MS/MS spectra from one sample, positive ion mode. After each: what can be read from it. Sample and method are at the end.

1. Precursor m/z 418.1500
{85.0286, 144}; {97.0298, 108}; {109.0284, 51}; {115.0390, 124}; {127.0390, 185}; {133.0512, 73}; {139.0390, 262} [C7H7O3+]; {145.0497, 209}; {163.0395, 124} [C9H7O3+]; {177.0547, 999} [C10H9O3+]; {178.0571, 128}; {189.0541, 74} [C11H9O3+]; {201.0540, 47} [C12H9O3+]; {205.0495, 807} [C11H9O4+]; {206.0525, 85}; {217.0492, 57} [C12H9O4+]; {250.1076, 633} [C13H16NO4+]; {251.1123, 77}; {262.1037, 70}; {313.0669, 44}; {327.0854, 125}; {400.1407, 44}
-> Tentative: N-ethyl-2-pyrrolidinone substituted flavan-3-ols (three hydroxy groups on B-ring) (C21H23NO8, [M+H]+), CCN1C(=O)CCC1c1c(O)cc(O)c2c1OC(c1cc(O)c(O)c(O)c1)C(O)C2, or a close isomer. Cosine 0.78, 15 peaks. tR 3.5 min.

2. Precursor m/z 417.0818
{123.0441, 69} [C7H7O2+]; {139.0386, 138} [C7H7O3+]; {143.0329, 52}; {145.0647, 40} [C10H9O+]; {150.0321, 60}; {151.0380, 56}; {153.0185, 999} [C7H5O4+]; {154.0238, 102}; {161.0591, 53} [C10H9O2+]; {163.0395, 103} [C9H7O3+]; {177.0551, 109} [C10H9O3+]; {191.0724, 102}; {201.0550, 101} [C12H9O3+]; {205.0485, 102}; {219.0639, 110}; {229.0481, 82}; {247.0612, 366} [C13H11O5+]
-> Composition C20H17O10+; not identified further. tR 3.6 min.

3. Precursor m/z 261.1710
{103.0545, 155} [C8H7+]; {114.1028, 44} [C5H12N3+]; {131.0490, 999} [C9H7O+]; {132.0523, 79}; {201.1386, 51} [C13H17N2+]; {202.1227, 139} [C13H16NO+]
-> Ion C14H21N4O+, likely [M+H]+ of C14H20N4O; structure open. Likely class: Cinnamic acids and derivatives. tR 3.7 min.
Chance of each structure for C14H20N4O [M+H]+: N-[4-(diaminomethylideneamino)butyl]-3-phenylprop-2-enamide, N=C(N)NCCCCNC(=O)C=Cc1ccccc1 (in silico) (0.23) | other (0.77)

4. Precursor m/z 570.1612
{139.0389, 296} [C7H7O3+]; {153.0177, 97} [C7H5O4+]; {163.0398, 93} [C9H7O3+]; {175.0386, 85} [C10H7O3+]; {177.0546, 368} [C10H9O3+]; {189.0541, 252} [C11H9O3+]; {193.0499, 82} [C10H9O4+]; {205.0494, 705} [C11H9O4+]; {206.0543, 85}; {217.0484, 336}; {218.0539, 70}; {238.1055, 84}; {250.1069, 926} [C13H16NO4+]; {251.1115, 153}; {262.1073, 999} [C14H16NO4+]; {263.1107, 194}; {327.0854, 317} [C18H15O6+]; {355.0822, 261} [C19H15O7+]; {356.0841, 70}; {400.1385, 298} [C21H22NO7+]; {401.1420, 81}; {570.1625, 93} [C28H28NO12+ (precursor)]
-> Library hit: Purines V-VIII gallate; C28H27NO12; [M+H]+; CCN1C(=O)CCC1c1c(O)cc(O)c2c1OC(c1cc(O)c(O)c(O)c1)C(OC(=O)c1cc(O)c(O)c(O)c1)C2. tR 3.8 min.

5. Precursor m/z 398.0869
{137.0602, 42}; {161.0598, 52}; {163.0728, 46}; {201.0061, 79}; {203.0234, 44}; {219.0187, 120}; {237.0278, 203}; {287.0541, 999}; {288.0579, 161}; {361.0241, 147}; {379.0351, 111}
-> Not annotated. tR 3.9 min.

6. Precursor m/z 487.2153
{139.0395, 13} [C7H7O3+]; {252.0944, 13} [C20H12+•]; {261.0990, 5}; {275.0748, 6} [C9H16NaO8+]; {335.0948, 117} [C11H20NaO10+]; {336.0982, 15}; {355.1727, 40} [C16H28NaO7+]; {356.1760, 7}; {487.2149, 999} [C21H36NaO11+ (precursor)]
-> Ion C21H36NaO11+, likely [M+Na]+ of C21H36O11; structure open. tR 3.9 min.

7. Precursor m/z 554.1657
{123.0458, 215}; {139.0386, 47}; {153.0202, 123}; {165.0550, 70}; {175.0367, 73}; {177.0540, 483} [C10H9O3+]; {189.0535, 338}; {205.0502, 702} [C11H9O4+]; {206.0505, 137}; {217.0486, 342}; {218.0512, 78}; {250.1066, 999} [C13H16NO4+]; {251.1120, 164}; {262.1069, 863} [C14H16NO4+]; {263.1111, 189}; {311.0923, 282}; {312.0944, 69}; {339.0861, 230}; {340.0873, 81}; {384.1435, 292} [C21H22NO6+]; {385.1472, 86}; {554.1720, 65} [C28H28NO11+ (precursor)]
-> [M+H]+ of C28H27NO11. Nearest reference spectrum Purines I-IV gallate, CCN1C(=O)CCC1c1c(O)cc(O)c2c1OC(c1ccc(O)c(O)c1)C(OC(=O)c1cc(O)c(O)c(O)c1)C2; the fit is partial, so an isomer is as likely. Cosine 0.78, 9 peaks. tR 4.1 min.

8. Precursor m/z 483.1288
{139.0387, 999} [C7H7O3+]; {140.0424, 122}; {145.0267, 68}; {147.0445, 285} [C9H7O2+]; {148.0488, 57}; {151.0379, 50}; {153.0191, 46} [C7H5O4+]; {163.0397, 387} [C9H7O3+]; {177.0532, 127}; {289.0731, 158}; {303.0837, 41}; {318.0684, 66}
-> Composition C25H23O10+; not identified further. Another ion of the same compound would help confirm this. tR 4.2 min.

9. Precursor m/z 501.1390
{119.0494, 62} [C8H7O+]; {135.0428, 50}; {145.0307, 71}; {147.0438, 865} [C9H7O2+]; {148.0471, 100}; {163.0386, 999} [C9H7O3+]; {164.0426, 92}
-> Ion C25H25O11+, likely [M+H]+ of C25H24O11; structure open. Likely class: Organooxygen compounds. tR 4.2 min.
Chance of each structure for C25H24O11 [M+H]+: O=C(C=Cc1ccc(O)c(O)c1)OC1CC(O)(C(=O)O)CC(O)C1OC(=O)C=Cc1ccc(O)cc1 (0.06) | O=C(C=Cc1cccc(O)c1)OC1CC(O)(C(=O)O)CC(O)C1OC(=O)C=Cc1ccc(O)c(O)c1 (0.06) | other (0.88)

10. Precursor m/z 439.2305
{107.0248, 16}; {107.0493, 286} [C7H7O+]; {108.0557, 18}; {123.0442, 38} [C7H7O2+]; {139.0390, 314} [C7H7O3+]; {151.0388, 22} [C8H7O3+]; {153.0169, 23} [C5H6NaO4+]; {167.0340, 275} [C8H7O4+]; {168.0328, 30}; {191.0679, 18} [C9H12NaO3+]; {201.0375, 49} [C6H10NaO6+]; {203.0523, 43} [C6H12NaO6+]; {259.1682, 86} [C15H24NaO2+]; {260.1688, 25}; {261.1825, 301} [C15H26NaO2+]; {262.1851, 78}; {277.1794, 41} [C17H25O3+]; {437.2166, 19}; {439.2303, 999} [C21H36NaO8+ (precursor)]
-> Ion C21H36NaO8+, likely [M+Na]+ of C21H36O8; structure open. tR 4.3 min.

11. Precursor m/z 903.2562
{85.0294, 71} [C4H5O2+]; {127.0401, 57}; {129.0542, 116} [C6H9O3+]; {147.0439, 999} [C9H7O2+]; {148.0474, 97}; {153.0168, 44}; {165.0547, 62} [C9H9O3+]; {287.0574, 112}; {291.0844, 173}; {303.0486, 300}; {304.0502, 41}; {309.0941, 380}; {310.1010, 145}; {449.1096, 185} [C21H21O11+]; {450.1162, 46}
-> C42H46O22, [M+H]+: CC1OC(OC2C(Oc3c(-c4ccc(O)cc4)oc4cc(OC5OC(CO)C(O)C(O)C5OC(=O)C=Cc5ccc(O)cc5)cc(O)c4c3=O)OC(CO)C(O)C2O)C(O)C(O)C1O or an isomer (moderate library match). (Phenylpropanoids and polyketides > Flavonoids). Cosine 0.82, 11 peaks. tR 4.5 min.

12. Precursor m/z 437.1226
{123.0437, 470} [C7H7O2+]; {139.0388, 999} [C7H7O3+]; {140.0422, 81}; {147.0446, 301} [C9H7O2+]; {148.0452, 42}; {151.0401, 165} [C8H7O3+]; {273.0736, 77}
-> Ion C24H21O8+, likely [M+H]+ of C24H20O8; structure open. Likely class: Flavonoids. tR 4.5 min.
Chance of each structure for C24H20O8 [M+H]+: O=C(C=Cc1ccc(O)cc1)OC1Cc2c(O)cc(O)cc2OC1c1ccc(O)c(O)c1 (in silico) (0.20) | other (0.80)

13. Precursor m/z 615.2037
{93.0705, 50} [C7H9+]; {121.1020, 327} [C9H13+]; {149.0956, 86} [C10H13O+]; {163.0371, 144}; {241.0347, 48} [C10H9O7+]; {287.0554, 999} [C15H11O6+]; {288.0594, 197}; {293.1334, 96} [C23H17+]
-> Composition C31H35O13+; not identified further. Likely class: Flavonoids. tR 4.9 min.

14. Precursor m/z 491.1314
{103.0545, 75} [C8H7+]; {131.0485, 144} [C9H7O+]; {147.0443, 777} [C9H7O2+]; {148.0483, 75}; {169.0268, 52} [C9H6NaO2+]; {197.0421, 73} [C7H10NaO5+]; {215.0562, 90} [C9H11O6+]; {241.0390, 80}; {257.0350, 111}; {299.0860, 90}; {327.0822, 143}; {343.0826, 70} [C18H15O7+]; {345.0938, 999} [C16H18NaO7+]; {346.0957, 220}; {361.0599, 62}; {361.0902, 117} [C16H18NaO8+]; {395.0753, 52}; {445.1262, 63} [C24H22NaO7+]; {473.1267, 89}; {474.1266, 61}; {491.1324, 620} [C25H24NaO9+ (precursor)]
-> Ion C25H24NaO9+, likely [M+Na]+ of C25H24O9; structure open. tR 5.1 min.
Chance of each structure for C25H24O9 [M+Na]+: O=C(C=Cc1ccccc1)OC1CC(O)(C(=O)O)CC(OC(=O)C=Cc2ccc(O)cc2)C1O (in silico) (0.10) | O=C(C=Cc1ccc(O)cc1)OC1CC(O)(C(=O)O)CC(O)C1OC(=O)C=Cc1ccccc1 (in silico) (0.04) | other (0.86)

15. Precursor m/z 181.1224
{79.0546, 137} [C6H7+]; {91.0547, 463} [C7H7+]; {93.0707, 567} [C7H9+]; {95.0497, 149} [C6H7O+]; {95.0860, 205} [C7H11+]; {105.0447, 275}; {105.0704, 507} [C8H9+]; {107.0855, 991} [C8H11+]; {111.0437, 101} [C6H7O2+]; {117.0714, 82}; {119.0854, 340} [C9H11+]; {121.0651, 318} [C8H9O+]; {121.1012, 539} [C9H13+]; {125.0587, 106}; {130.0767, 128}; {133.0683, 102}; {135.0822, 138}; {135.1169, 999} [C10H15+]; {139.0762, 319} [C8H11O2+]; {145.1007, 475} [C11H13+]; {163.1120, 551} [C11H15O+]; {181.1209, 562} [C11H17O2+ (precursor)]
-> Formula C11H16O2, ion [M+H]+. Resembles Dihydroactinidiolide (CC1(C)CCCC2(C)OC(=O)C=C12) but not peak for peak; possibly an isomer. (Organoheterocyclic compounds > Benzofurans). tR 5.2 min.

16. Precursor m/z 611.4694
{121.0989, 244}; {133.1011, 118} [C10H13+]; {135.1143, 98}; {145.0993, 93}; {147.1164, 326} [C11H15+]; {149.1286, 98}; {159.1168, 98} [C12H15+]; {161.1320, 142} [C12H17+]; {173.1318, 89} [C13H17+]; {175.1472, 105}; {185.1334, 157} [C14H17+]; {241.1970, 117}; {259.2079, 431}; {260.2102, 89}; {261.2191, 184}; {333.2428, 400} [C21H33O3+]; {335.2571, 660} [C21H35O3+]; {336.2626, 93}; {541.3983, 90}; {593.4557, 135} [C39H61O4+]; {594.4623, 111} [C39H62O4+•]; {611.4667, 999} [C39H63O5+ (precursor)]
-> Composition C39H63O5+; not identified further. tR 9.1 min.

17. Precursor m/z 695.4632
{85.1042, 54}; {95.0842, 59}; {120.9673, 346}; {175.1479, 59} [C13H19+]; {239.2414, 107}; {415.2264, 77} [C21H36O6P+]; {433.2363, 90} [C21H38O7P+]; {573.4907, 228}; {574.4885, 112}; {575.5023, 999} [C35H68NaO4+]; {576.5057, 537}; {577.5190, 59}; {595.4713, 191}; {596.4675, 129}; {597.4857, 918} [C37H66NaO4+]; {598.4932, 443} [C37H67NaO4+•]; {599.4965, 107}; {615.4916, 66}; {693.4462, 154}; {695.4638, 495} [C37H69NaO8P+ (precursor)]
-> Ion C37H69NaO8P+, likely [M+Na]+ of C37H69O8P; structure open. Likely class: Glycerophospholipids. tR 11.9 min.

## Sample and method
Source given for the study: food metagenome
Instrument: maXis
Extract: ethanol-water (19:1)
Setting: solid material, frozen
Method: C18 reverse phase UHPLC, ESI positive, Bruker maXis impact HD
Material: Tea_leaf_green
Food category: food_source_plant
Data set: GFOP - Food - Beverage - Data set 1
MassIVE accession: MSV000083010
